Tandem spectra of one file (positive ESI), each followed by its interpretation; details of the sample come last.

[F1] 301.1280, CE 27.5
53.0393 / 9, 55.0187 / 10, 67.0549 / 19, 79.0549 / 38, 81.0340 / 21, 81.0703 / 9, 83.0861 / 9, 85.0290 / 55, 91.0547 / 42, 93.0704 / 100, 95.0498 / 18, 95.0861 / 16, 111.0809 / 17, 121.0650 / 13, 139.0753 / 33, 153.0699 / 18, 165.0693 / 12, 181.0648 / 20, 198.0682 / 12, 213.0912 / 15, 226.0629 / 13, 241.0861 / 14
The ion is C14H21O7+.
Peaks:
- 53.0393 C4H5+
- 55.0187 C3H3O+
- 67.0549 C5H7+
- 79.0549 C6H7+
- 81.0340 C5H5O+
- 81.0703 C6H9+
- 83.0861 C6H11+
- 85.0290 C4H5O2+
- 91.0547 C7H7+
- 93.0704 C7H9+
- 95.0498 C6H7O+
- 95.0861 C7H11+
- 111.0809 C7H11O+ (loss of C7H10O6)
- 121.0650 C8H9O+ (loss of C6H12O6)
- 139.0753 C8H11O2+ (loss of C6H10O5)
- 153.0699 C12H9+ (loss of C2H12O7)
- 165.0693 C13H9+ (loss of CH12O7)
- 181.0648 C13H9O+ (loss of CH12O6)
- 198.0682 C13H10O2+•

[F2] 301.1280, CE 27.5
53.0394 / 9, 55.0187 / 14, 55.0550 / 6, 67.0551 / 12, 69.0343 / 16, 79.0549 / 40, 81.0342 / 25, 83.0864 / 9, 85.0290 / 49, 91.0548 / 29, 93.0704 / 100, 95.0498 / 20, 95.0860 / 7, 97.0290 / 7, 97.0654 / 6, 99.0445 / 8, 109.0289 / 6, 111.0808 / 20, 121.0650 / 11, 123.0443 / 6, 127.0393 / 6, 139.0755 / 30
The ion is C14H21O7+.
Peaks:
- 53.0394 C4H5+
- 55.0187 C3H3O+
- 55.0550 C4H7+
- 67.0551 C5H7+
- 69.0343 C4H5O+
- 79.0549 C6H7+
- 81.0342 C5H5O+
- 83.0864 C6H11+
- 85.0290 C4H5O2+
- 91.0548 C7H7+
- 93.0704 C7H9+
- 95.0498 C6H7O+
- 95.0860 C7H11+
- 97.0290 C5H5O2+
- 97.0654 C6H9O+
- 99.0445 C5H7O2+
- 109.0289 C6H5O2+ (loss of C8H16O5)
- 111.0808 C7H11O+ (loss of C7H10O6)
- 121.0650 C8H9O+ (loss of C6H12O6)
- 123.0443 C7H7O2+ (loss of C7H14O5)
- 127.0393 C6H7O3+ (loss of C8H14O4)
- 139.0755 C8H11O2+ (loss of C6H10O5)

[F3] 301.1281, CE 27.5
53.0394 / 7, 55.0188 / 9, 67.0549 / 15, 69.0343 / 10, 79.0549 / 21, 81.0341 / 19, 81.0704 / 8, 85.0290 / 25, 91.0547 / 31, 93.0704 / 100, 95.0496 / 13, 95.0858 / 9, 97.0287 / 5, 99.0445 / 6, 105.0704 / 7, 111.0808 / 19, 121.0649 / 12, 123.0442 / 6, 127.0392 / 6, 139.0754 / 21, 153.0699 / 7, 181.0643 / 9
The ion is C14H21O7+.
Peaks:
- 53.0394 C4H5+
- 55.0188 C3H3O+
- 67.0549 C5H7+
- 69.0343 C4H5O+
- 79.0549 C6H7+
- 81.0341 C5H5O+
- 81.0704 C6H9+
- 85.0290 C4H5O2+
- 91.0547 C7H7+
- 93.0704 C7H9+
- 95.0496 C6H7O+
- 95.0858 C7H11+
- 97.0287 C5H5O2+
- 99.0445 C5H7O2+
- 105.0704 C8H9+ (loss of C6H12O7)
- 111.0808 C7H11O+ (loss of C7H10O6)
- 121.0649 C8H9O+ (loss of C6H12O6)
- 123.0442 C7H7O2+ (loss of C7H14O5)
- 127.0392 C6H7O3+ (loss of C8H14O4)
- 139.0754 C8H11O2+ (loss of C6H10O5)
- 153.0699 C12H9+ (loss of C2H12O7)
- 181.0643 C13H9O+ (loss of CH12O6)

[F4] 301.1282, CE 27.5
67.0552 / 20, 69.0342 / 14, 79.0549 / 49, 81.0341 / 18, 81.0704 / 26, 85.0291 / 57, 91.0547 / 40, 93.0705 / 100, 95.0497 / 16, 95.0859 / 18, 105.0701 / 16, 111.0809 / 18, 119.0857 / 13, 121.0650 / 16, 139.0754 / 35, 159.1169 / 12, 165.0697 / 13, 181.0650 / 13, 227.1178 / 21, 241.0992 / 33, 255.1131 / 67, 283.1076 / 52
The ion is C14H21O7+.
Peaks:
- 67.0552 C5H7+
- 69.0342 C4H5O+
- 79.0549 C6H7+
- 81.0341 C5H5O+
- 81.0704 C6H9+
- 85.0291 C4H5O2+
- 91.0547 C7H7+
- 93.0705 C7H9+
- 95.0497 C6H7O+
- 95.0859 C7H11+
- 105.0701 C8H9+ (loss of C6H12O7)
- 111.0809 C7H11O+ (loss of C7H10O6)
- 119.0857 C9H11+ (loss of C5H10O7)
- 121.0650 C8H9O+ (loss of C6H12O6)
- 139.0754 C8H11O2+ (loss of C6H10O5)
- 159.1169 C12H15+ (loss of C2H6O7)
- 165.0697 C13H9+ (loss of CH12O7)
- 181.0650 C13H9O+ (loss of CH12O6)

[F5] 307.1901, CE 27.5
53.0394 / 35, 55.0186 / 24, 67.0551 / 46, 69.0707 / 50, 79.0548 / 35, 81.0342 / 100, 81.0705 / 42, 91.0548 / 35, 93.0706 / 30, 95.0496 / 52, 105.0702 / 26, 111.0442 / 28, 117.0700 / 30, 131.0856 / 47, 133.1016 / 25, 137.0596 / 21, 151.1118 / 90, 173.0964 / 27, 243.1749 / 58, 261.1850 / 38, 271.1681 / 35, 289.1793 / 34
The ion is C18H27O4+.
Peaks:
- 53.0394 C4H5+
- 55.0186 C3H3O+
- 67.0551 C5H7+
- 69.0707 C5H9+
- 79.0548 C6H7+
- 81.0342 C5H5O+
- 81.0705 C6H9+
- 91.0548 C7H7+
- 93.0706 C7H9+
- 95.0496 C6H7O+
- 105.0702 C8H9+
- 111.0442 C6H7O2+ (loss of C12H20O2)
- 117.0700 C9H9+ (loss of C9H18O4)
- 131.0856 C10H11+ (loss of C8H16O4)
- 133.1016 C10H13+ (loss of C8H14O4)
- 137.0596 C8H9O2+ (loss of C10H18O2)
- 151.1118 C10H15O+ (loss of C8H12O3)
- 173.0964 C12H13O+ (loss of C6H14O3)
- 243.1749 C17H23O+ (loss of CH2O2 + H2O)
- 261.1850 C17H25O2+ (loss of CH2O2)
- 289.1793 C18H25O3+ (loss of H2O)

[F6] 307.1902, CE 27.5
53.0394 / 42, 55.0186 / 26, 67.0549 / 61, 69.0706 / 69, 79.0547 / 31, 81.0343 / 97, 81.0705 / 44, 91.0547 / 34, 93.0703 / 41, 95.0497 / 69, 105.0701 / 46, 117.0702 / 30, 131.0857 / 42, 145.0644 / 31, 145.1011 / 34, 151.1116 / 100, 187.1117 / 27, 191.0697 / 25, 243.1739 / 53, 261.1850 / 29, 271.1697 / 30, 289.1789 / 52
The ion is C18H27O4+.
Peaks:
- 53.0394 C4H5+
- 55.0186 C3H3O+
- 67.0549 C5H7+
- 69.0706 C5H9+
- 79.0547 C6H7+
- 81.0343 C5H5O+
- 81.0705 C6H9+
- 91.0547 C7H7+
- 93.0703 C7H9+
- 95.0497 C6H7O+
- 105.0701 C8H9+
- 117.0702 C9H9+ (loss of C9H18O4)
- 131.0857 C10H11+ (loss of C8H16O4)
- 145.0644 C10H9O+ (loss of C8H18O3)
- 145.1011 C11H13+ (loss of C7H14O4)
- 151.1116 C10H15O+ (loss of C8H12O3)
- 187.1117 C13H15O+ (loss of C5H12O3)
- 191.0697 C11H11O3+ (loss of C7H16O)
- 243.1739 C17H23O+ (loss of CH2O2 + H2O)
- 261.1850 C17H25O2+ (loss of CH2O2)
- 271.1697 C18H23O2+ (loss of 2 H2O)

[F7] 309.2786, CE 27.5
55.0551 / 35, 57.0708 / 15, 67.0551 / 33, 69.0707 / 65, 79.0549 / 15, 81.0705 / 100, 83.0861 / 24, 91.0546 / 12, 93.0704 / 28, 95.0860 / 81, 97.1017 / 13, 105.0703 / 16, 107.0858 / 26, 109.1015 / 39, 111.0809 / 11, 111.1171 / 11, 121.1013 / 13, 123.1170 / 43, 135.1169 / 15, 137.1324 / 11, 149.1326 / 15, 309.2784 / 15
The ion is C20H37O2+. Class: Fatty Acyls.
Peaks:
- 55.0551 C4H7+
- 57.0708 C4H9+
- 67.0551 C5H7+
- 69.0707 C5H9+
- 79.0549 C6H7+
- 81.0705 C6H9+
- 83.0861 C6H11+
- 91.0546 C7H7+
- 93.0704 C7H9+
- 95.0860 C7H11+
- 97.1017 C7H13+
- 105.0703 C8H9+
- 107.0858 C8H11+
- 109.1015 C8H13+
- 111.0809 C7H11O+ (loss of C13H26O)
- 111.1171 C8H15+ (loss of C12H22O2)
- 121.1013 C9H13+ (loss of C11H24O2)
- 123.1170 C9H15+ (loss of C11H22O2)
- 135.1169 C10H15+ (loss of C10H22O2)
- 137.1324 C10H17+ (loss of C10H20O2)
- 149.1326 C11H17+ (loss of C9H20O2)
- 309.2784 C20H37O2+ (precursor)

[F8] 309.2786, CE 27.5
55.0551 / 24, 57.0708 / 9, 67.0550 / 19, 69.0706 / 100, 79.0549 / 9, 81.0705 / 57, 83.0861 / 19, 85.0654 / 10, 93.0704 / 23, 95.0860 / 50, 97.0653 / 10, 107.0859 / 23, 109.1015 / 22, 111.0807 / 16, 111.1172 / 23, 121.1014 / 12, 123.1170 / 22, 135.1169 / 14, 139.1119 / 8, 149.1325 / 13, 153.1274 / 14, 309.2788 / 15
The ion is C20H37O2+. Class: Fatty Acyls.
Peaks:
- 55.0551 C4H7+
- 57.0708 C4H9+
- 67.0550 C5H7+
- 69.0706 C5H9+
- 79.0549 C6H7+
- 81.0705 C6H9+
- 83.0861 C6H11+
- 85.0654 C5H9O+
- 93.0704 C7H9+
- 95.0860 C7H11+
- 97.0653 C6H9O+
- 107.0859 C8H11+
- 109.1015 C8H13+
- 111.0807 C7H11O+ (loss of C13H26O)
- 111.1172 C8H15+ (loss of C12H22O2)
- 121.1014 C9H13+ (loss of C11H24O2)
- 123.1170 C9H15+ (loss of C11H22O2)
- 135.1169 C10H15+ (loss of C10H22O2)
- 139.1119 C9H15O+ (loss of C11H22O)
- 149.1325 C11H17+ (loss of C9H20O2)
- 153.1274 C10H17O+ (loss of C10H20O)
- 309.2788 C20H37O2+ (precursor)

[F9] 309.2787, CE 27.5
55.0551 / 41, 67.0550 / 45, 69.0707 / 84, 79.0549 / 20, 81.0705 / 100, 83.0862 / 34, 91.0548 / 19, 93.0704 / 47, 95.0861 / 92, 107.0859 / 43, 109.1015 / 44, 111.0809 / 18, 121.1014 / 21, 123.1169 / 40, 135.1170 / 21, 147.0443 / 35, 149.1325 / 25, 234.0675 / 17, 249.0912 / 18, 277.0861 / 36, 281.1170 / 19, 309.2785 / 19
The ion is C20H37O2+.
Peaks:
- 55.0551 C4H7+
- 67.0550 C5H7+
- 69.0707 C5H9+
- 79.0549 C6H7+
- 81.0705 C6H9+
- 83.0862 C6H11+
- 91.0548 C7H7+
- 93.0704 C7H9+
- 95.0861 C7H11+
- 107.0859 C8H11+
- 109.1015 C8H13+
- 111.0809 C7H11O+ (loss of C13H26O)
- 121.1014 C9H13+ (loss of C11H24O2)
- 123.1169 C9H15+ (loss of C11H22O2)
- 135.1170 C10H15+ (loss of C10H22O2)
- 149.1325 C11H17+ (loss of C9H20O2)
- 309.2785 C20H37O2+ (precursor)

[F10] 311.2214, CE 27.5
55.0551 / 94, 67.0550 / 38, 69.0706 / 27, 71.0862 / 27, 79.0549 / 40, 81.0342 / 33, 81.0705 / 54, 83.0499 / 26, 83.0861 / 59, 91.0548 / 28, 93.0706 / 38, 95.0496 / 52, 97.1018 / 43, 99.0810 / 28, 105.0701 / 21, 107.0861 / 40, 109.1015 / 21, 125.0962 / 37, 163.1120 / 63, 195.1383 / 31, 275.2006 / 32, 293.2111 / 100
The ion is C18H31O4+.
Peaks:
- 55.0551 C4H7+
- 67.0550 C5H7+
- 69.0706 C5H9+
- 71.0862 C5H11+
- 79.0549 C6H7+
- 81.0342 C5H5O+
- 81.0705 C6H9+
- 83.0499 C5H7O+
- 83.0861 C6H11+
- 91.0548 C7H7+
- 93.0706 C7H9+
- 95.0496 C6H7O+
- 97.1018 C7H13+
- 99.0810 C6H11O+
- 105.0701 C8H9+
- 107.0861 C8H11+
- 109.1015 C8H13+
- 125.0962 C8H13O+ (loss of C10H18O3)
- 163.1120 C11H15O+ (loss of C7H16O3)
- 195.1383 C12H19O2+ (loss of C6H12O2)
- 275.2006 C18H27O2+ (loss of 2 H2O)
- 293.2111 C18H29O3+ (loss of H2O)

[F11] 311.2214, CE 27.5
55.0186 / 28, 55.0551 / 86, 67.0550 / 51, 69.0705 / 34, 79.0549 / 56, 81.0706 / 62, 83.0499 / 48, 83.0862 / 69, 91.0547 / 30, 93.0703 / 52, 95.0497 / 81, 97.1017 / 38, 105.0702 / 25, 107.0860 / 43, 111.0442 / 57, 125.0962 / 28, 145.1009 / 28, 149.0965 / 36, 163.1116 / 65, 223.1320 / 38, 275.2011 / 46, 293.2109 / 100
The ion is C18H31O4+.
Peaks:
- 55.0186 C3H3O+
- 55.0551 C4H7+
- 67.0550 C5H7+
- 69.0705 C5H9+
- 79.0549 C6H7+
- 81.0706 C6H9+
- 83.0499 C5H7O+
- 83.0862 C6H11+
- 91.0547 C7H7+
- 93.0703 C7H9+
- 95.0497 C6H7O+
- 97.1017 C7H13+
- 105.0702 C8H9+
- 107.0860 C8H11+
- 111.0442 C6H7O2+
- 125.0962 C8H13O+ (loss of C10H18O3)
- 145.1009 C11H13+ (loss of C7H18O4)
- 149.0965 C10H13O+ (loss of C8H18O3)
- 163.1116 C11H15O+ (loss of C7H16O3)
- 275.2011 C18H27O2+ (loss of 2 H2O)
- 293.2109 C18H29O3+ (loss of H2O)

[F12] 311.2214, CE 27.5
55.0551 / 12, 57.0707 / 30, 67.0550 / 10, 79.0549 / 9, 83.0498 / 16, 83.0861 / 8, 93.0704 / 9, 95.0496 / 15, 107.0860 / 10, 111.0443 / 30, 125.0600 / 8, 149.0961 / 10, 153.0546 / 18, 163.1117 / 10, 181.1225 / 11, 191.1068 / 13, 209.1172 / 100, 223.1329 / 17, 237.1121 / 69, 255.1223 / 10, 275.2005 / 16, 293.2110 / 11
The ion is C18H31O4+.
Peaks:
- 55.0551 C4H7+
- 57.0707 C4H9+
- 67.0550 C5H7+
- 79.0549 C6H7+
- 83.0498 C5H7O+
- 83.0861 C6H11+
- 93.0704 C7H9+
- 95.0496 C6H7O+
- 107.0860 C8H11+
- 111.0443 C6H7O2+
- 125.0600 C7H9O2+ (loss of C11H22O2)
- 149.0961 C10H13O+ (loss of C8H18O3)
- 153.0546 C8H9O3+ (loss of C10H22O)
- 163.1117 C11H15O+ (loss of C7H16O3)
- 181.1225 C11H17O2+ (loss of C7H14O2)
- 209.1172 C12H17O3+ (loss of C6H14O)
- 223.1329 C13H19O3+ (loss of C5H12O)
- 275.2005 C18H27O2+ (loss of 2 H2O)
- 293.2110 C18H29O3+ (loss of H2O)

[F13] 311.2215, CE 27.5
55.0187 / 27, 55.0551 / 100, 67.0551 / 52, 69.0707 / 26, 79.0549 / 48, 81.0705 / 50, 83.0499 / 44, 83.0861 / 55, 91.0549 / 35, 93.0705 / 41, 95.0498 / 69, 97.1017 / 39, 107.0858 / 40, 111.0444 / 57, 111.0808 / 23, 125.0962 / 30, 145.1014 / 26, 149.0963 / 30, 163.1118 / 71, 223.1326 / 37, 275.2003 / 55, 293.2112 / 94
The ion is C18H31O4+.
Peaks:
- 55.0187 C3H3O+
- 55.0551 C4H7+
- 67.0551 C5H7+
- 69.0707 C5H9+
- 79.0549 C6H7+
- 81.0705 C6H9+
- 83.0499 C5H7O+
- 83.0861 C6H11+
- 91.0549 C7H7+
- 93.0705 C7H9+
- 95.0498 C6H7O+
- 97.1017 C7H13+
- 107.0858 C8H11+
- 111.0444 C6H7O2+
- 111.0808 C7H11O+
- 125.0962 C8H13O+ (loss of C10H18O3)
- 145.1014 C11H13+ (loss of C7H18O4)
- 149.0963 C10H13O+ (loss of C8H18O3)
- 163.1118 C11H15O+ (loss of C7H16O3)
- 223.1326 C13H19O3+ (loss of C5H12O)
- 275.2003 C18H27O2+ (loss of 2 H2O)
- 293.2112 C18H29O3+ (loss of H2O)

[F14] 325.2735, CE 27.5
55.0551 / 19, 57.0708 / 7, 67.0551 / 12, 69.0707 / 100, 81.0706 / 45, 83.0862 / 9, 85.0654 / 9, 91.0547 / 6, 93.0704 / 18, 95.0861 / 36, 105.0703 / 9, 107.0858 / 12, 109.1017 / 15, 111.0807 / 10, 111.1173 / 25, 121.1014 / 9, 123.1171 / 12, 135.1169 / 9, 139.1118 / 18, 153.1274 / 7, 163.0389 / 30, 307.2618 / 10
The ion is C20H37O3+.
Peaks:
- 55.0551 C4H7+
- 57.0708 C4H9+
- 67.0551 C5H7+
- 69.0707 C5H9+
- 81.0706 C6H9+
- 83.0862 C6H11+
- 85.0654 C5H9O+
- 91.0547 C7H7+
- 93.0704 C7H9+
- 95.0861 C7H11+
- 105.0703 C8H9+
- 107.0858 C8H11+
- 109.1017 C8H13+
- 111.0807 C7H11O+
- 111.1173 C8H15+
- 121.1014 C9H13+
- 123.1171 C9H15+
- 135.1169 C10H15+ (loss of C10H22O3)
- 139.1118 C9H15O+ (loss of C11H22O2)
- 153.1274 C10H17O+ (loss of C10H20O2)

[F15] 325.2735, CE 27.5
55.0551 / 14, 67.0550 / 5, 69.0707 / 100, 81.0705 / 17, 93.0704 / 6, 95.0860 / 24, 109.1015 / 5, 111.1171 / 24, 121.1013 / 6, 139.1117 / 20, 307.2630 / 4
The ion is C20H37O3+.
Peaks:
- 55.0551 C4H7+
- 67.0550 C5H7+
- 69.0707 C5H9+
- 81.0705 C6H9+
- 93.0704 C7H9+
- 95.0860 C7H11+
- 109.1015 C8H13+
- 111.1171 C8H15+
- 121.1013 C9H13+
- 139.1117 C9H15O+ (loss of C11H22O2)
- 307.2630 C20H35O2+ (loss of H2O)

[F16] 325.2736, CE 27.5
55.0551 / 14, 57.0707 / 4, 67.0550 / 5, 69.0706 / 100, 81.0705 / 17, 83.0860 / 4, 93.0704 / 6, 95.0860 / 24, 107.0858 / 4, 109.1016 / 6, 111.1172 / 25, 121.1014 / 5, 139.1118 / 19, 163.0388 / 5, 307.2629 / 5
The ion is C20H37O3+.
Peaks:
- 55.0551 C4H7+
- 57.0707 C4H9+
- 67.0550 C5H7+
- 69.0706 C5H9+
- 81.0705 C6H9+
- 83.0860 C6H11+
- 93.0704 C7H9+
- 95.0860 C7H11+
- 107.0858 C8H11+
- 109.1016 C8H13+
- 111.1172 C8H15+
- 121.1014 C9H13+
- 139.1118 C9H15O+ (loss of C11H22O2)
- 307.2629 C20H35O2+ (loss of H2O)

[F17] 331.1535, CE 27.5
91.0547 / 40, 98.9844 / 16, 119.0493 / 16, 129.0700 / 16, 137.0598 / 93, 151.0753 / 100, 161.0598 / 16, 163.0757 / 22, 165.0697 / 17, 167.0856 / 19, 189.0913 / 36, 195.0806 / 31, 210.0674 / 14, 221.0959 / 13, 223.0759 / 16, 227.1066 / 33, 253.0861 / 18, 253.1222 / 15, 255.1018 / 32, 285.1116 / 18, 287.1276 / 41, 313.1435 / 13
The ion is C19H23O5+.
Peaks:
- 91.0547 C7H7+
- 119.0493 C8H7O+
- 129.0700 C10H9+
- 137.0598 C8H9O2+ (loss of C11H14O3)
- 151.0753 C9H11O2+ (loss of C10H12O3)
- 161.0598 C10H9O2+ (loss of C9H14O3)
- 163.0757 C10H11O2+ (loss of C9H12O3)
- 165.0697 C13H9+ (loss of C6H14O5)
- 167.0856 C13H11+ (loss of C6H12O5)
- 189.0913 C12H13O2+ (loss of C7H10O3)
- 195.0806 C14H11O+ (loss of C5H12O4)
- 210.0674 C14H10O2+•
- 221.0959 C16H13O+ (loss of C3H10O4)
- 227.1066 C15H15O2+ (loss of C4H8O3)
- 253.0861 C16H13O3+ (loss of C3H10O2)
- 253.1222 C17H17O2+ (loss of C2H6O3)
- 255.1018 C16H15O3+ (loss of C3H8O2)
- 285.1116 C17H17O4+ (loss of C2H6O)
- 287.1276 C17H19O4+ (loss of C2H4O)
- 313.1435 C19H21O4+ (loss of H2O)

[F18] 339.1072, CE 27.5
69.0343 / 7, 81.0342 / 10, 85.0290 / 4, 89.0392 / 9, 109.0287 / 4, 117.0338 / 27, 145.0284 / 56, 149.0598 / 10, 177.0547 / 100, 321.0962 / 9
The ion is C16H19O8+. Class: Cinnamic acids and derivatives.
Peaks:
- 69.0343 C4H5O+
- 81.0342 C5H5O+
- 85.0290 C4H5O2+
- 89.0392 C7H5+
- 109.0287 C6H5O2+
- 117.0338 C8H5O+
- 145.0284 C9H5O2+ (loss of C7H14O6)
- 149.0598 C9H9O2+ (loss of C7H10O6)
- 177.0547 C10H9O3+ (loss of C6H10O5)

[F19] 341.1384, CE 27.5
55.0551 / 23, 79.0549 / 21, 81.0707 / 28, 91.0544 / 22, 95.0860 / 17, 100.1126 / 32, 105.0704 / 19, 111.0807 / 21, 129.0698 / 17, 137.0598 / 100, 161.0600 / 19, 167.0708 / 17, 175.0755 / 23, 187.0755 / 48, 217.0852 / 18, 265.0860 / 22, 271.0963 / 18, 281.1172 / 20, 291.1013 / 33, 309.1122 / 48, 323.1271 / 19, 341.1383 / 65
The ion is C20H21O5+.
Peaks:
- 55.0551 C4H7+
- 79.0549 C6H7+
- 81.0707 C6H9+
- 91.0544 C7H7+
- 95.0860 C7H11+
- 105.0704 C8H9+
- 111.0807 C7H11O+
- 129.0698 C10H9+
- 137.0598 C8H9O2+
- 161.0600 C10H9O2+ (loss of C10H12O3)
- 167.0708 C9H11O3+ (loss of C11H10O2)
- 175.0755 C11H11O2+ (loss of C9H10O3)
- 187.0755 C12H11O2+ (loss of C8H10O3)
- 217.0852 C13H13O3+ (loss of C7H8O2)
- 265.0860 C17H13O3+ (loss of C3H8O2)
- 271.0963 C16H15O4+ (loss of C4H6O)
- 281.1172 C18H17O3+ (loss of C2H4O2)
- 291.1013 C19H15O3+ (loss of CH6O2)
- 309.1122 C19H17O4+ (loss of CH4O)
- 323.1271 C20H19O4+ (loss of H2O)
- 341.1383 C20H21O5+ (precursor)

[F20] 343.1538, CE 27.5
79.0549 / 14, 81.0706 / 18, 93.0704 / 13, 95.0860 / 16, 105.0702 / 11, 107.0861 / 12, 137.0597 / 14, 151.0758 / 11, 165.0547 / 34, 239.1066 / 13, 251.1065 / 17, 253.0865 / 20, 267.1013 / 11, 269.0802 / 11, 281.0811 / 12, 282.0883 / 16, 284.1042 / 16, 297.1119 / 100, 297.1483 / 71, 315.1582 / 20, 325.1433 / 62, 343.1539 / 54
The ion is C20H23O5+. Class: 2-arylbenzofuran flavonoids.
Peaks:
- 79.0549 C6H7+
- 81.0706 C6H9+
- 93.0704 C7H9+
- 95.0860 C7H11+
- 105.0702 C8H9+
- 107.0861 C8H11+
- 137.0597 C8H9O2+
- 151.0758 C9H11O2+ (loss of C11H12O3)
- 165.0547 C9H9O3+ (loss of C11H14O2)
- 239.1066 C16H15O2+ (loss of C4H8O3)
- 251.1065 C17H15O2+ (loss of C3H8O3)
- 253.0865 C16H13O3+ (loss of C4H10O2)
- 267.1013 C17H15O3+ (loss of C3H8O2)
- 269.0802 C16H13O4+ (loss of C4H10O)
- 281.0811 C17H13O4+ (loss of C3H10O)
- 282.0883 C17H14O4+•
- 284.1042 C17H16O4+•
- 297.1119 C18H17O4+ (loss of C2H6O)
- 297.1483 C19H21O3+ (loss of CH2O2)
- 325.1433 C20H21O4+ (loss of H2O)
- 343.1539 C20H23O5+ (precursor)

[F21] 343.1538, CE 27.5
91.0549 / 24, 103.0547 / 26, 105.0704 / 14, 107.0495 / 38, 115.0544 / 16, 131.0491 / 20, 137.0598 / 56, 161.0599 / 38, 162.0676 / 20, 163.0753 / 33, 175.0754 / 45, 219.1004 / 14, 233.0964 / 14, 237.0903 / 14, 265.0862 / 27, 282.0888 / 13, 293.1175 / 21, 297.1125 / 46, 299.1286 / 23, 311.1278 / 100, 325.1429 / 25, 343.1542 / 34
The ion is C20H23O5+.
Peaks:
- 91.0549 C7H7+
- 103.0547 C8H7+
- 105.0704 C8H9+
- 107.0495 C7H7O+
- 115.0544 C9H7+
- 131.0491 C9H7O+
- 137.0598 C8H9O2+
- 161.0599 C10H9O2+ (loss of C10H14O3)
- 162.0676 C10H10O2+•
- 163.0753 C10H11O2+ (loss of C10H12O3)
- 175.0754 C11H11O2+ (loss of C9H12O3)
- 233.0964 C17H13O+ (loss of C3H10O4)
- 237.0903 C16H13O2+ (loss of C4H10O3)
- 265.0862 C17H13O3+ (loss of C3H10O2)
- 282.0888 C17H14O4+•
- 293.1175 C19H17O3+ (loss of CH6O2)
- 297.1125 C18H17O4+ (loss of C2H6O)
- 299.1286 C18H19O4+ (loss of C2H4O)
- 311.1278 C19H19O4+ (loss of CH4O)
- 325.1429 C20H21O4+ (loss of H2O)
- 343.1542 C20H23O5+ (precursor)

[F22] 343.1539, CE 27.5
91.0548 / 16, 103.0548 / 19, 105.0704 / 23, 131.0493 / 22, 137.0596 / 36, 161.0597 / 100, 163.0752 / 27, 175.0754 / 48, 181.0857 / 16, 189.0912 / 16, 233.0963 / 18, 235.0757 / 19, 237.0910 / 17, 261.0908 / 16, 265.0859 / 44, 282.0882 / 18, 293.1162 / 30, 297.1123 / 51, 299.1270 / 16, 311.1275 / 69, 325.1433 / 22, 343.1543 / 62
The ion is C20H23O5+.
Peaks:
- 91.0548 C7H7+
- 103.0548 C8H7+
- 105.0704 C8H9+
- 131.0493 C9H7O+
- 137.0596 C8H9O2+
- 161.0597 C10H9O2+ (loss of C10H14O3)
- 163.0752 C10H11O2+ (loss of C10H12O3)
- 175.0754 C11H11O2+ (loss of C9H12O3)
- 181.0857 C10H13O3+ (loss of C10H10O2)
- 189.0912 C12H13O2+ (loss of C8H10O3)
- 233.0963 C17H13O+ (loss of C3H10O4)
- 237.0910 C16H13O2+ (loss of C4H10O3)
- 261.0908 C18H13O2+ (loss of C2H10O3)
- 265.0859 C17H13O3+ (loss of C3H10O2)
- 282.0882 C17H14O4+•
- 297.1123 C18H17O4+ (loss of C2H6O)
- 311.1275 C19H19O4+ (loss of CH4O)
- 325.1433 C20H21O4+ (loss of H2O)
- 343.1543 C20H23O5+ (precursor)

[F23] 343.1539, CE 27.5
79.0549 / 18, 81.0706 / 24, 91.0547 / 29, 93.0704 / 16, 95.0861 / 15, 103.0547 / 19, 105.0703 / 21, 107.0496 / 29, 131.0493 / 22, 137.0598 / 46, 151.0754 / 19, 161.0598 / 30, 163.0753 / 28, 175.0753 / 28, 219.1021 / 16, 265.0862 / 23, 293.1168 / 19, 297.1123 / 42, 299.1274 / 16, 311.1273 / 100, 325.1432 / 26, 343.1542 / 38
The ion is C20H23O5+.
Peaks:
- 79.0549 C6H7+
- 81.0706 C6H9+
- 91.0547 C7H7+
- 93.0704 C7H9+
- 95.0861 C7H11+
- 103.0547 C8H7+
- 105.0703 C8H9+
- 107.0496 C7H7O+
- 131.0493 C9H7O+
- 137.0598 C8H9O2+
- 151.0754 C9H11O2+ (loss of C11H12O3)
- 161.0598 C10H9O2+ (loss of C10H14O3)
- 163.0753 C10H11O2+ (loss of C10H12O3)
- 175.0753 C11H11O2+ (loss of C9H12O3)
- 219.1021 C13H15O3+ (loss of C7H8O2)
- 265.0862 C17H13O3+ (loss of C3H10O2)
- 293.1168 C19H17O3+ (loss of CH6O2)
- 297.1123 C18H17O4+ (loss of C2H6O)
- 299.1274 C18H19O4+ (loss of C2H4O)
- 311.1273 C19H19O4+ (loss of CH4O)
- 325.1432 C20H21O4+ (loss of H2O)
- 343.1542 C20H23O5+ (precursor)

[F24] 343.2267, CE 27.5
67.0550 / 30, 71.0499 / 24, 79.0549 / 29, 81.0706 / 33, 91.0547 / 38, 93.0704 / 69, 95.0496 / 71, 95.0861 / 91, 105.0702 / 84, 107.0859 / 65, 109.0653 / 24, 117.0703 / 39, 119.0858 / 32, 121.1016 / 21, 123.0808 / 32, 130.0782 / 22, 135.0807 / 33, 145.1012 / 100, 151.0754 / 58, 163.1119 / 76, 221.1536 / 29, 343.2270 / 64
The ion is C22H31O3+.
Peaks:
- 67.0550 C5H7+
- 71.0499 C4H7O+
- 79.0549 C6H7+
- 81.0706 C6H9+
- 91.0547 C7H7+
- 93.0704 C7H9+
- 95.0496 C6H7O+
- 95.0861 C7H11+
- 105.0702 C8H9+
- 107.0859 C8H11+
- 109.0653 C7H9O+
- 117.0703 C9H9+
- 119.0858 C9H11+
- 121.1016 C9H13+
- 123.0808 C8H11O+
- 130.0782 C10H10+•
- 135.0807 C9H11O+
- 145.1012 C11H13+ (loss of C11H18O3)
- 151.0754 C9H11O2+ (loss of C13H20O)
- 163.1119 C11H15O+ (loss of C11H16O2)
- 221.1536 C14H21O2+ (loss of C8H10O)
- 343.2270 C22H31O3+ (precursor)

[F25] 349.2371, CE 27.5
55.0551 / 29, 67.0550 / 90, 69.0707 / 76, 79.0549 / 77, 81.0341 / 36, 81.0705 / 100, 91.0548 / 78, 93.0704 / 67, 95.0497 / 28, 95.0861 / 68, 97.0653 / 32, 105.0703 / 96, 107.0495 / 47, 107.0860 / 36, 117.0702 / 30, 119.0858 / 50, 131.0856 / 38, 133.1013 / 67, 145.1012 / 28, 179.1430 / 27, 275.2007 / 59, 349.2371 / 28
The ion is C21H33O4+.
Peaks:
- 55.0551 C4H7+
- 67.0550 C5H7+
- 69.0707 C5H9+
- 79.0549 C6H7+
- 81.0341 C5H5O+
- 81.0705 C6H9+
- 91.0548 C7H7+
- 93.0704 C7H9+
- 95.0497 C6H7O+
- 95.0861 C7H11+
- 97.0653 C6H9O+
- 105.0703 C8H9+
- 107.0495 C7H7O+
- 107.0860 C8H11+
- 117.0702 C9H9+
- 119.0858 C9H11+
- 131.0856 C10H11+
- 133.1013 C10H13+
- 145.1012 C11H13+
- 179.1430 C12H19O+ (loss of C9H14O3)
- 275.2007 C18H27O2+ (loss of C3H6O2)
- 349.2371 C21H33O4+ (precursor)
Ranked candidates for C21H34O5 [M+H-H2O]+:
- CCC=CCC1C(=O)C=CC1CCCCCCCC(=O)OCC(O)CO: 38%
- none of these: 62%

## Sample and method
Organism listed for the study: Triadica sebifera
MS platform: Q Exactive
Data set: Reference metabolome of Triadica sebifera, several tissues, redundant spectra removed
